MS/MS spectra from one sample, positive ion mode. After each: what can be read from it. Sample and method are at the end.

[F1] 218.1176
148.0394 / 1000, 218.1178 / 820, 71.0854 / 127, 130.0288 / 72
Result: The ion is C13H16NO2+. Confidence 1.00. RT = 9.3 min.
Ranked candidates: 2-pentylisoindole-1,3-dione, CCCCCN1C(=O)c2ccccc2C1=O as [M+H]+: 17%; 2-(2,2-dimethylpropyl)isoindole-1,3-dione, CC(C)(C)CN1C(=O)c2ccccc2C1=O as [M+H]+: 5%; 2-[(2S)-2-methylbutyl]isoindole-1,3-dione, CCC(C)CN1C(=O)c2ccccc2C1=O as [M+H]+: 5%; 2-(3-methylbutyl)isoindole-1,3-dione, CC(C)CCN1C(=O)c2ccccc2C1=O as [M+H]+: 5%; 2-(3-methylbutylcarbamoyl)benzoic acid, CC(C)CCNC(=O)c1ccccc1C(=O)O as [M+H-H2O]+: 3%; other: 65%
Annotated peaks: 218.1178: C13H16NO2+ (precursor); 148.0394: C8H6NO2+ loss of C5H10; 71.0854: C5H11+ loss of C8H5NO2

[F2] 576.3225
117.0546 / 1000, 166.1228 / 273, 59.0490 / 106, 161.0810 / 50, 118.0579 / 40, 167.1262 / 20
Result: The ion is C24H50NO14+. Class: Carboxylic acids and derivatives. Confidence 0.94. RT = 9.1 min.
Annotated peaks: 166.1228: C10H16NO+; 161.0810: C7H13O4+; 117.0546: C5H9O3+; 59.0490: C3H7O+

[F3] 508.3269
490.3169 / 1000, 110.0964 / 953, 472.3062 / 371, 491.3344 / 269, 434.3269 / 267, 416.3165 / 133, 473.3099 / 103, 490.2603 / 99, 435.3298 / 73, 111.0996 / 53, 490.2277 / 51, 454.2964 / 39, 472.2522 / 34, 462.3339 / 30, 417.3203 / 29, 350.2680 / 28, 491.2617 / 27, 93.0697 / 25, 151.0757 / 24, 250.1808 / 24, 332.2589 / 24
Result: The ion is C28H46NO7+. Confidence 0.99. RT = 8.9 min.
Annotated peaks: 490.3169: C28H44NO6+ loss of H2O; 472.3062: C28H42NO5+ loss of 2 H2O; 434.3269: C26H44NO4+ loss of C2H2O3; 416.3165: C26H42NO3+ loss of C2H4O4; 110.0964: C7H12N+

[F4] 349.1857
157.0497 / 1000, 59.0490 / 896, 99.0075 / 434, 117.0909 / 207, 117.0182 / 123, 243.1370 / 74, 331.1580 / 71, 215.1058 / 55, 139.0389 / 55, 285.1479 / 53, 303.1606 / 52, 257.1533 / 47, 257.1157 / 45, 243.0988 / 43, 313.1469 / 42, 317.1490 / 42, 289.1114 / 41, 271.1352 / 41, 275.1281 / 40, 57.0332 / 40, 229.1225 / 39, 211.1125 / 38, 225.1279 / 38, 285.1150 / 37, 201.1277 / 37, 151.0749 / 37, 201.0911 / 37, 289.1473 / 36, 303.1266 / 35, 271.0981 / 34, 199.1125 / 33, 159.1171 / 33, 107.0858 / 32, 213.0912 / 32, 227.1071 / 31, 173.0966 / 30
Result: Likely formula C16H28O8 ([M+H]+, ion C16H29O8+). Confidence 0.92. RT = 8.5 min.
Annotated peaks: 215.1058: C14H15O2+ loss of C2H14O6; 157.0497: C7H9O4+ loss of C9H20O4; 139.0389: C7H7O3+; 117.0909: C6H13O2+; 117.0182: C4H5O4+; 99.0075: C4H3O3+; 59.0490: C3H7O+

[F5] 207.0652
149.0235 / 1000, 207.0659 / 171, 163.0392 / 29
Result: The ion is C11H11O4+. Confidence 0.99. RT = 9.1 min.
Annotated peaks: 207.0659: C11H11O4+ (precursor); 149.0235: C8H5O3+ loss of C3H6O

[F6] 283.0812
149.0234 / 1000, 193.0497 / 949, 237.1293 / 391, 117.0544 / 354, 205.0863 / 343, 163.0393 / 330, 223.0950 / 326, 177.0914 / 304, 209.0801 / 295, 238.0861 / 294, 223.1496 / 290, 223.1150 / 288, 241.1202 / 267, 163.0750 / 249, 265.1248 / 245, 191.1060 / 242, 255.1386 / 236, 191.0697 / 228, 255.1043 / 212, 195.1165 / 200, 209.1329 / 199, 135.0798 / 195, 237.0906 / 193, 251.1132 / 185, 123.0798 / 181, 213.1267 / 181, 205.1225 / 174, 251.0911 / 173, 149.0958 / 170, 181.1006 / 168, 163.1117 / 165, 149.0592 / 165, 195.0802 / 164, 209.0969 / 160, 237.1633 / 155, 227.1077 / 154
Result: Likely formula C13H14O7 ([M+H]+, ion C13H15O7+). Confidence 0.91. RT = 8.8 min.
Annotated peaks: 209.0801: C11H13O4+ loss of C2H2O3; 205.0863: C12H13O3+ loss of CH2O4; 193.0497: C10H9O4+ loss of C3H6O3; 191.0697: C11H11O3+ loss of C2H4O4; 177.0914: C11H13O2+ loss of C2H2O5; 163.0750: C10H11O2+ loss of C3H4O5; 163.0393: C9H7O3+ loss of C4H8O4; 149.0958: C10H13O+ loss of C3H2O6; 149.0592: C9H9O2+ loss of C4H6O5; 149.0234: C8H5O3+ loss of C5H10O4; 135.0798: C9H11O+ loss of C4H4O6; 123.0798: C8H11O+ loss of C5H4O6; 117.0544: C5H9O3+ loss of C8H6O4

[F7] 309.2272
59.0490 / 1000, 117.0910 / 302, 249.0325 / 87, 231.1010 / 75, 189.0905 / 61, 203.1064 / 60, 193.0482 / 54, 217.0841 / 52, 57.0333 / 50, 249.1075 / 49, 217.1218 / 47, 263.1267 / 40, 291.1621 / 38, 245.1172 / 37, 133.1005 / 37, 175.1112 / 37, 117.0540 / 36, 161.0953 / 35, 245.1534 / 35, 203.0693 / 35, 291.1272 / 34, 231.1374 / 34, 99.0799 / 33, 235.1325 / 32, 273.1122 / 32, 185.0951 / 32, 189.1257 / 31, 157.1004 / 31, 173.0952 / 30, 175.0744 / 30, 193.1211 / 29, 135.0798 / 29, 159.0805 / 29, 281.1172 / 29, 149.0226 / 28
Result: Likely formula C15H32O6 ([M+H]+, ion C15H33O6+). Class: Organooxygen compounds. Confidence 0.91. RT = 8.1 min.
Ranked candidates for C15H32O6 [M+H]+: PPG (5), CC(O)COC(C)COC(C)COC(C)COC(C)CO: 24%; other: 76%
Annotated peaks: 117.0910: C6H13O2+ loss of C9H20O4; 59.0490: C3H7O+; 57.0333: C3H5O+

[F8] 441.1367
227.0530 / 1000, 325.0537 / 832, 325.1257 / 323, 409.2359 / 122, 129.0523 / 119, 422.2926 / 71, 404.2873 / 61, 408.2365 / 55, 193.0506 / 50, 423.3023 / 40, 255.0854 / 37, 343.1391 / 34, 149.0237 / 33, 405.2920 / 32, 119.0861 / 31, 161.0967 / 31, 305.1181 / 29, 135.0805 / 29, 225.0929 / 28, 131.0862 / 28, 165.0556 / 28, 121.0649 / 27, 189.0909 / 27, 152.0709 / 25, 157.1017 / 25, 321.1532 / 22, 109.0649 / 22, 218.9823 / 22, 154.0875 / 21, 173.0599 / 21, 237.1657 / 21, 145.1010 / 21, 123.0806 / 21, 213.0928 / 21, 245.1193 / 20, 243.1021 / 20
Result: No confident match or formula. RT = 9.0 min

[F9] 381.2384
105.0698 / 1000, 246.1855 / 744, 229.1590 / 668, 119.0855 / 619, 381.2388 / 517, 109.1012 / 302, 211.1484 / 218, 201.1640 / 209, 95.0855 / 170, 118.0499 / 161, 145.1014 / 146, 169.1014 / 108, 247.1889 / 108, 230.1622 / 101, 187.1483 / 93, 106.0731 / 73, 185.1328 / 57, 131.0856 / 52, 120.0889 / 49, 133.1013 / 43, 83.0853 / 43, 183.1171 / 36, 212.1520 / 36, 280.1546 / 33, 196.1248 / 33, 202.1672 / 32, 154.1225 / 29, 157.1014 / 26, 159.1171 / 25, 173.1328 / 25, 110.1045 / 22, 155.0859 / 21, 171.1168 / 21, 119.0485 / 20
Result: Formula C20H32N2O5 ([M+H]+), rings plus double bonds: 6. No structure assigned. RT = 8.0 min.
Annotated peaks: 381.2388: C20H33N2O5+ (precursor); 246.1855: C16H24NO+ loss of C4H9NO4; 229.1590: C16H21O+ loss of C4H12N2O4; 201.1640: C15H21+ loss of C5H12N2O5; 187.1483: C14H19+ loss of C6H14N2O5; 185.1328: C14H17+ loss of C6H16N2O5; 169.1014: C13H13+; 145.1014: C11H13+; 133.1013: C10H13+; 131.0856: C10H11+; 119.0855: C9H11+; 118.0499: C4H8NO3+; 109.1012: C8H13+; 105.0698: C8H9+; 95.0855: C7H11+; 83.0853: C6H11+

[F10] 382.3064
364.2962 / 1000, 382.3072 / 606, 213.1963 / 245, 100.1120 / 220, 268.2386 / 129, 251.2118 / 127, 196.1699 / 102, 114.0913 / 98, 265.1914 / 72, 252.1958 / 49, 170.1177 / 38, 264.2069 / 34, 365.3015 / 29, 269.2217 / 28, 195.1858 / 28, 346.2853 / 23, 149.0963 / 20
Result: Likely formula C21H39N3O3 ([M+H]+, ion C21H40N3O3+). Class: Lactams. Confidence 0.94. RT = 8.3 min.
Ranked candidates for C21H39N3O3 [M+H]+: O=C1CCCCCCCC(=O)NCCCCCC(=O)NCCCCCCN1 (in silico): 21%; other: 79%
Annotated peaks: 382.3072: C21H40N3O3+ (precursor); 364.2962: C21H38N3O2+ loss of H2O; 268.2386: C15H30N3O+ loss of C6H10O2; 265.1914: C15H25N2O2+ loss of C6H15NO; 252.1958: C15H26NO2+ loss of C6H14N2O; 251.2118: C15H27N2O+ loss of C6H13NO2; 213.1963: C12H25N2O+ loss of C9H15NO2; 196.1699: C12H22NO+ loss of C9H18N2O2; 114.0913: C6H12NO+; 100.1120: C6H14N+

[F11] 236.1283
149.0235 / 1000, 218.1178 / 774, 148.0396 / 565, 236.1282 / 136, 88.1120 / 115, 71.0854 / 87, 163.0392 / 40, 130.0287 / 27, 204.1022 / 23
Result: Likely formula C13H17NO3 ([M+H]+, ion C13H18NO3+). Class: Benzene and substituted derivatives. Confidence 1.00. RT = 9.2 min.
Ranked candidates for C13H17NO3 [M+H]+: 2-(2-methylbutylcarbamoyl)benzoic acid, CCC(C)CNC(=O)c1ccccc1C(=O)O: 20%; 2-(3-methylbutylcarbamoyl)benzoic acid, CC(C)CCNC(=O)c1ccccc1C(=O)O: 5%; other: 75%
Annotated peaks: 236.1282: C13H18NO3+ (precursor); 218.1178: C13H16NO2+ loss of H2O; 149.0235: C8H5O3+ loss of C5H13N; 148.0396: C8H6NO2+ loss of C5H12O; 88.1120: C5H14N+ loss of C8H4O3; 71.0854: C5H11+ loss of C8H7NO3

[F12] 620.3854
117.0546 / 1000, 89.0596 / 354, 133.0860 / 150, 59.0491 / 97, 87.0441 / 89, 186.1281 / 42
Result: Likely formula C27H54O14 ([M+NH4]+, ion C27H58NO14+). Class: Carboxylic acids and derivatives. Confidence 0.99. RT = 8.1 min.
Ranked candidates for C27H54O14 [M+NH4]+: CCOCCOCCOCCOCCOCCOCCOCCOCCOCCOCCOCCOCC(=O)OC: 42%; other: 58%
Annotated peaks: 186.1281: C13H16N+; 133.0860: C6H13O3+; 117.0546: C5H9O3+; 89.0596: C4H9O2+; 87.0441: C4H7O2+; 59.0491: C3H7O+

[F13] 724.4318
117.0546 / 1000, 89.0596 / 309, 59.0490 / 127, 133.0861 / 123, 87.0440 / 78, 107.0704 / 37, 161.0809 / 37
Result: Likely formula C31H62O17 ([M+NH4]+, ion C31H66NO17+). Class: Carboxylic acids and derivatives. Confidence 0.96. RT = 8.9 min.
Ranked candidates for C31H62O17 [M+NH4]+: COC(=O)COCCOCCOCCOCCOCCOCCOCCOCCOCCOCCOCCOCCOCCOCCO: 44%; O=C(O)CCOCCOCCOCCOCCOCCOCCOCCOCCOCCOCCOCCOCCOCCOCCO: 9%; other: 47%
Annotated peaks: 133.0861: C6H13O3+; 117.0546: C5H9O3+; 89.0596: C4H9O2+; 87.0440: C4H7O2+; 59.0490: C3H7O+

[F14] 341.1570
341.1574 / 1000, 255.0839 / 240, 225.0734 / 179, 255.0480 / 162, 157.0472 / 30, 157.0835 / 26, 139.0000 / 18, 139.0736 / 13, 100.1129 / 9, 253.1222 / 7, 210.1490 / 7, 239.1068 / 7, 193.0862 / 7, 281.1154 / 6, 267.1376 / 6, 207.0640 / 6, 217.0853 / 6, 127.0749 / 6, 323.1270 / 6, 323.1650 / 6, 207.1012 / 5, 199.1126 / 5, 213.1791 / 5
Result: Likely formula C15H26O7 ([M+Na]+, ion C15H26NaO7+). Confidence 0.99. RT = 8.9 min.
Annotated peaks: 341.1574: C15H26NaO7+ (precursor); 255.0839: C10H16NaO6+ loss of C5H10O; 255.0480: C9H12NaO7+ loss of C6H14; 225.0734: C9H14NaO5+ loss of C6H12O2; 157.0835: C6H14NaO3+ loss of C9H12O4; 157.0472: C5H10NaO4+ loss of C10H16O3; 139.0736: C6H12NaO2+; 139.0000: C4H4NaO4+

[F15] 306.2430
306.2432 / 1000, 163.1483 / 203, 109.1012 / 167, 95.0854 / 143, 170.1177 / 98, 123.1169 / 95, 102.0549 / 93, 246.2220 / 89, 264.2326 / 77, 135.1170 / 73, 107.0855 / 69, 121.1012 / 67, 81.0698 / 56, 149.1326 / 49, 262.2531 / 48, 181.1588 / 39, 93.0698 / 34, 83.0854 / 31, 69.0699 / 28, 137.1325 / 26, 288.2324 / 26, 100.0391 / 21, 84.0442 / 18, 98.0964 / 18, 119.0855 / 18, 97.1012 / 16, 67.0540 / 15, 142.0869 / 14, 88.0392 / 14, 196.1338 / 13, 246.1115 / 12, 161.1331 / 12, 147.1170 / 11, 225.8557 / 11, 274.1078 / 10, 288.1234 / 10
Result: The ion is C19H32NO2+. Confidence 0.99. RT = 8.6 min.
Annotated peaks: 306.2432: C19H32NO2+ (precursor); 288.2324: C19H30NO+ loss of H2O; 264.2326: C17H30NO+ loss of C2H2O; 262.2531: C18H32N+ loss of CO2; 246.2220: C17H28N+ loss of C2H4O2; 196.1338: C11H18NO2+ loss of C8H14; 181.1588: C12H21O+ loss of C7H11NO; 170.1177: C9H16NO2+ loss of C10H16; 163.1483: C12H19+ loss of C7H13NO2; 161.1331: C12H17+ loss of C7H15NO2; 149.1326: C11H17+ loss of C8H15NO2; 147.1170: C11H15+ loss of C8H17NO2; 142.0869: C7H12NO2+ loss of C12H20; 137.1325: C10H17+ loss of C9H15NO2; 135.1170: C10H15+ loss of C9H17NO2; 123.1169: C9H15+ loss of C10H17NO2; 121.1012: C9H13+ loss of C10H19NO2; 119.0855: C9H11+ loss of C10H21NO2; 109.1012: C8H13+ loss of C11H19NO2; 107.0855: C8H11+ loss of C11H21NO2; 102.0549: C4H8NO2+; 100.0391: C4H6NO2+; 98.0964: C6H12N+; 97.1012: C7H13+; 95.0854: C7H11+; 93.0698: C7H9+; 88.0392: C3H6NO2+; 84.0442: C4H6NO+; 83.0854: C6H11+; 81.0698: C6H9+; 69.0699: C5H9+; 67.0540: C5H7+

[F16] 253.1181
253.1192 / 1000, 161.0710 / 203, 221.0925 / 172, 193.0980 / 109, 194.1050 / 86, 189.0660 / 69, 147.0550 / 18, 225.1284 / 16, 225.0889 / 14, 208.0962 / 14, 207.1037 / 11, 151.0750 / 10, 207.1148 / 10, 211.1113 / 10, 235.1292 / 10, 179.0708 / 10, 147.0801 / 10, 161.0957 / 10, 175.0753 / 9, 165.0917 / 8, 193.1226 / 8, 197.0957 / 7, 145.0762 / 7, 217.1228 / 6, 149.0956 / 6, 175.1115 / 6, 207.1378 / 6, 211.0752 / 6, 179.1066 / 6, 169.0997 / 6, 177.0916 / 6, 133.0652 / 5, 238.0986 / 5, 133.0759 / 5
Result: Likely formula C12H16N2O4 ([M+H]+, ion C12H17N2O4+). Confidence 0.97. RT = 8.2 min.
Ranked candidates for C12H16N2O4 [M+H]+: methyl 3-[5-(3-methoxy-3-oxopropyl)pyrazin-2-yl]propanoate, COC(=O)CCc1cnc(CCC(=O)OC)cn1: 11%; other: 89%
Annotated peaks: 253.1192: C12H17N2O4+ (precursor); 221.0925: C11H13N2O3+ loss of CH4O; 208.0962: C11H14NO3+ loss of CH3NO; 194.1050: C10H14N2O2+•; 193.0980: C10H13N2O2+ loss of C2H4O2; 189.0660: C10H9N2O2+ loss of C2H8O2; 179.0708: C10H11O3+ loss of C2H6N2O; 175.0753: C11H11O2+ loss of CH6N2O2; 165.0917: C10H13O2+ loss of C2H4N2O2; 161.0957: C11H13O+ loss of CH4N2O3; 161.0710: C9H9N2O+ loss of C3H8O3; 151.0750: C9H11O2+ loss of C3H6N2O2; 147.0801: C10H11O+ loss of C2H6N2O3; 147.0550: C8H7N2O+ loss of C4H10O3

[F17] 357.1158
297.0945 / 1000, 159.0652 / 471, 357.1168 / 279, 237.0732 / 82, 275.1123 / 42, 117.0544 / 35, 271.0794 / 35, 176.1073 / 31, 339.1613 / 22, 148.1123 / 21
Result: Likely formula C14H22O9 ([M+Na]+, ion C14H22NaO9+). Confidence 0.97. RT = 9.5 min.
Ranked candidates for C14H22O9 [M+Na]+: [2-acetyloxy-3-(2,3-diacetyloxypropoxy)propyl] acetate, CC(=O)OCC(COCC(COC(C)=O)OC(C)=O)OC(C)=O: 43%; CC(=O)OCC(COC(C)=O)OCC(COC(C)=O)OC(C)=O: 13%; CC(=O)OCC(COC(C)=O)OC(COC(C)=O)COC(C)=O: 9%; other: 35%
Annotated peaks: 357.1168: C14H22NaO9+ (precursor); 297.0945: C12H18NaO7+ loss of C2H4O2; 275.1123: C12H19O7+ loss of C2H3NaO2; 237.0732: C10H14NaO5+ loss of C4H8O4; 159.0652: C7H11O4+ loss of C7H11NaO5

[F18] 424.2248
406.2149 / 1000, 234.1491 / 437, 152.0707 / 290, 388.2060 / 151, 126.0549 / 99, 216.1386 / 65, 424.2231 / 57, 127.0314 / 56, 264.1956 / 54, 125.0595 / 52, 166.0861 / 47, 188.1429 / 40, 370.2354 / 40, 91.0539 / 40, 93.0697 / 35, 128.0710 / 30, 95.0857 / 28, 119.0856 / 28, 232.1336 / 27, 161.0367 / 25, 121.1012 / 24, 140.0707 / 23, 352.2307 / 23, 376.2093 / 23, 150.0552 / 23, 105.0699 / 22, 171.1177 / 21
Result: Likely formula C23H34ClNO4 ([M+H]+, ion C23H35ClNO4+). Confidence 0.90. RT = 8.6 min.
Annotated peaks: 424.2231: C23H35ClNO4+ (precursor); 406.2149: C23H33ClNO3+ loss of H2O; 264.1956: C16H26NO2+ loss of C7H9ClO2; 234.1491: C14H20NO2+ loss of C9H15ClO2; 216.1386: C14H18NO+; 188.1429: C13H18N+; 166.0861: C9H12NO2+; 152.0707: C8H10NO2+; 127.0314: C7H8Cl+; 126.0549: C6H8NO2+; 125.0595: C7H9O2+

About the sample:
Source given for the study: environmental samples
Mass spectrometer: Q Exactive
Preparation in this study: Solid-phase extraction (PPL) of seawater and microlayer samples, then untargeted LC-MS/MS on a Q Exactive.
Sample metadata: material: total organic matter; setting: seaspray mesocosm; extract: solid-phase extraction (PPL)
Title: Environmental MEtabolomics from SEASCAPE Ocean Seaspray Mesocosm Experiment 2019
